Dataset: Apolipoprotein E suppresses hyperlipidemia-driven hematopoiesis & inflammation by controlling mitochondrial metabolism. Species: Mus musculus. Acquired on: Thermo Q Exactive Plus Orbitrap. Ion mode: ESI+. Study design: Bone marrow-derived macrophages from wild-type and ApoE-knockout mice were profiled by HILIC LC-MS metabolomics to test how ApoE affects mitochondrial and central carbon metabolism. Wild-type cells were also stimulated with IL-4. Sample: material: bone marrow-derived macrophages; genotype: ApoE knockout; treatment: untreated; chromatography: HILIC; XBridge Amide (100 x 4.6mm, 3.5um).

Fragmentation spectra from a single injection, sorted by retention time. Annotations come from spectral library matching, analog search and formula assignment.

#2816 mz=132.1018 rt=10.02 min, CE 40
90.0550, 148 C3H8NO2+
86.0964, 999 C5H12N+
69.0700, 75 C5H9+
Best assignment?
C6H14NO2+; most likely C6H13NO2 as [M+H]+. No structure assigned. Likely class: Carboxylic acids and derivatives. Estimated probability 0.97.
Possible structures for C6H13NO2 [M+H]+ (probability): Leucine, CC(C)CC(N)C(=O)O 27%; Isoleucine, CCC(C)C(N)C(=O)O 6%; something else 67%

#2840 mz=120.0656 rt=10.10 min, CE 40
120.0636, 47
102.0549, 195 C4H8NO2+
95.8793, 50
84.0443, 64 C4H6NO+
74.0601, 999 C3H8NO+
57.0337, 71 C3H5O+
56.0498, 529 C3H6N+
Annotation?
C4H10NO3+; most likely C4H9NO3 as [M+H]+. No structure assigned. Likely class: Carboxylic acids and derivatives. Estimated probability 1.00.

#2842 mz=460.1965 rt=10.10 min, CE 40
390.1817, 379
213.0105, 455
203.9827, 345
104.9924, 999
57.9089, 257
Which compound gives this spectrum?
Unassigned.

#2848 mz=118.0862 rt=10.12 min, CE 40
72.0809, 999 C4H10N+
55.0546, 94 C4H7+
Which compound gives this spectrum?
The ion is C5H12NO2+. Likely class: Carboxylic acids and derivatives. Estimated probability 1.00.

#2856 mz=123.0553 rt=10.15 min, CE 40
123.0553, 999 C6H7N2O+ precursor
96.0442, 23 C5H6NO+
82.0263, 123
80.0495, 152 C5H6N+
68.0347, 17
50.0796, 21
What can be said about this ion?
The ion is C6H7N2O+. Likely class: Pyridines and derivatives. Estimated probability 1.00.

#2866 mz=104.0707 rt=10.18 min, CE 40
104.0710, 220 C4H10NO2+ precursor
87.0441, 560 C4H7O2+
86.0601, 621 C4H8NO+
85.9638, 167
69.0335, 260 C4H5O+
64.0161, 219
62.9819, 398
60.0811, 999 C3H10N+
58.0655, 994 C3H8N+
Best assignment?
C4H10NO2+; most likely C4H9NO2 as [M+H]+. No structure assigned. Estimated probability 0.85.

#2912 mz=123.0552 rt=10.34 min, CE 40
123.0553, 999 C6H7N2O+ precursor
121.0114, 20
96.0449, 19 C5H6NO+
82.0262, 80
80.0497, 114 C5H6N+
Best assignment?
The ion is C6H7N2O+. Estimated probability 1.00.

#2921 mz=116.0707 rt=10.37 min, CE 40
116.0706, 293 C5H10NO2+ precursor
70.0652, 999 C4H8N+
What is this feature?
C5H10NO2+; most likely C5H9NO2 as [M+H]+. No structure assigned. Likely class: Carboxylic acids and derivatives. Estimated probability 0.94.
Possible structures for C5H9NO2 [M+H]+ (probability): Proline, O=C(O)C1CCCN1 36%; Allylglycine, C=CCC(N)C(=O)O 3%; something else 61%

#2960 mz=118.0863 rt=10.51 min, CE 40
72.0808, 999 C4H10N+
55.0546, 86 C4H7+
Identity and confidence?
The ion is C5H12NO2+. Likely class: Carboxylic acids and derivatives. Estimated probability 1.00.

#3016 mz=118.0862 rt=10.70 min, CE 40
72.0809, 999 C4H10N+
55.0546, 96 C4H7+
Best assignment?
The ion is C5H12NO2+. Likely class: Carboxylic acids and derivatives. Estimated probability 1.00.

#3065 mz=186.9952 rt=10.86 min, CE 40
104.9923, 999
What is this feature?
Unknown.

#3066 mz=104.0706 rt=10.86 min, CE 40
104.0706, 71 C4H10NO2+ precursor
87.0441, 312 C4H7O2+
86.0599, 134 C4H8NO+
73.9347, 53
69.0336, 90 C4H5O+
62.9819, 302
60.0811, 999 C3H10N+
58.0654, 313 C3H8N+
55.0273, 45
Identity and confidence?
C4H10NO2+; most likely C4H9NO2 as [M+H]+. No structure assigned. Estimated probability 0.99.

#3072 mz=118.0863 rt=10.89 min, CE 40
72.0808, 999 C4H10N+
55.0546, 111 C4H7+
Annotation?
The ion is C5H12NO2+. Likely class: Carboxylic acids and derivatives. Estimated probability 1.00.

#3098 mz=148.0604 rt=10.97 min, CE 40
148.0611, 44 C5H10NO4+ precursor
130.0497, 184 C5H8NO3+
106.9965, 106
102.0550, 230 C4H8NO2+
84.0444, 999 C4H6NO+
62.9819, 106
What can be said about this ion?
C5H9NO4, seen as [M+H]+; assigned to glutamic acid, NC(CCC(=O)O)C(=O)O. Likely class: Carboxylic acids and derivatives. Estimated probability 0.92.
Possible structures for C5H9NO4 [M+H]+ (probability): glutamic acid, NC(CCC(=O)O)C(=O)O 92%; something else 8%

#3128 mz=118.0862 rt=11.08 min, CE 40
72.0809, 999 C4H10N+
55.0546, 97 C4H7+
What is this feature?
The ion is C5H12NO2+. Likely class: Carboxylic acids and derivatives. Estimated probability 1.00.

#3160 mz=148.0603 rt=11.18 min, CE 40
130.0500, 156 C5H8NO3+
102.0550, 267 C4H8NO2+
84.0444, 999 C4H6NO+
Which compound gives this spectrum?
[M+H]+, C5H9NO4, NC(CCC(=O)O)C(=O)O, glutamic acid [level 2]. Compound class: Organic acids and derivatives / Carboxylic acids and derivatives.

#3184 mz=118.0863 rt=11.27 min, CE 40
72.0809, 999 C4H10N+
55.0546, 102 C4H7+
Best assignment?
The ion is C5H12NO2+. Likely class: Carboxylic acids and derivatives. Estimated probability 1.00.

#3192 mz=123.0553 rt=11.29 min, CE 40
123.0553, 999 C6H7N2O+ precursor
96.0443, 34 C5H6NO+
82.0849, 11
82.0264, 32
80.0495, 95 C5H6N+
70.9486, 10
62.9817, 10
51.9169, 9
Annotation?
The ion is C6H7N2O+. Estimated probability 1.00.

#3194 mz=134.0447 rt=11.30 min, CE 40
134.0451, 47 C4H8NO4+ precursor
116.0343, 80 C4H6NO3+
88.0393, 630 C3H6NO2+
74.0237, 999 C2H4NO2+
70.0289, 44 C3H4NO+
What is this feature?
C4H7NO4, seen as [M+H]+; assigned to Aspartic acid, NC(CC(=O)O)C(=O)O. Likely class: Carboxylic acids and derivatives. Estimated probability 0.97.
Possible structures for C4H7NO4 [M+H]+ (probability): Aspartic acid, NC(CC(=O)O)C(=O)O 97%; something else 3%

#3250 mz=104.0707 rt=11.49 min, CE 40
104.0705, 235 C4H10NO2+ precursor
87.0441, 961 C4H7O2+
86.0598, 362 C4H8NO+
69.0337, 210 C4H5O+
62.9820, 960
60.0811, 862 C3H10N+
58.0654, 999 C3H8N+
56.0496, 87 C3H6N+
Identity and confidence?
C4H10NO2+; most likely C4H9NO2 as [M+H]+. No structure assigned. Estimated probability 0.96.
Possible structures for C4H9NO2 [M+H]+ (probability): gamma-Aminobutyric acid, NCCCC(=O)O 32%; 2-aminobutyric acid, CCC(N)C(=O)O 3%; something else 65%

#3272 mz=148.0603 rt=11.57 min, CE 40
130.0499, 155 C5H8NO3+
102.0550, 277 C4H8NO2+
84.0445, 999 C4H6NO+
62.9820, 75
Best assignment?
Neutral formula C5H9NO4 ([M+H]+); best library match glutamic acid, SMILES C(N)(CCC(=O)O)C(=O)O. (Carboxylic acids and derivatives)

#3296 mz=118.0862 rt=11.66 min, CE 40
72.0809, 999 C4H10N+
55.0546, 99 C4H7+
What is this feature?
The ion is C5H12NO2+. Likely class: Carboxylic acids and derivatives. Estimated probability 1.00.

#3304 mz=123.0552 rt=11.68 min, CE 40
123.0553, 999 C6H7N2O+ precursor
105.0740, 20
96.0443, 32 C5H6NO+
80.0494, 119 C5H6N+
78.9556, 26
59.0167, 7
55.9513, 8
Which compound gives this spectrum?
C6H6N2O, seen as [M+H]+; assigned to Nicotinamide, NC(=O)c1cccnc1. Likely class: Pyridines and derivatives. Estimated probability 0.91.
Possible structures for C6H6N2O [M+H]+ (probability): Nicotinamide, NC(=O)c1cccnc1 91%; something else 9%

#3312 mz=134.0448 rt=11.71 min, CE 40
134.0450, 45 C4H8NO4+ precursor
116.0343, 63 C4H6NO3+
88.0393, 656 C3H6NO2+
74.0237, 999 C2H4NO2+
Identity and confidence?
C4H7NO4, seen as [M+H]+; assigned to Aspartic acid, NC(CC(=O)O)C(=O)O. Likely class: Carboxylic acids and derivatives. Estimated probability 0.97.
Possible structures for C4H7NO4 [M+H]+ (probability): Aspartic acid, NC(CC(=O)O)C(=O)O 97%; something else 3%

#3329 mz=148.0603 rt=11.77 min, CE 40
130.0501, 181 C5H8NO3+
102.0549, 257 C4H8NO2+
84.0444, 999 C4H6NO+
62.9819, 85
Annotation?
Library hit: glutamic acid; C5H9NO4; [M+H]+; NC(CCC(=O)O)C(=O)O. Class: Carboxylic acids and derivatives.
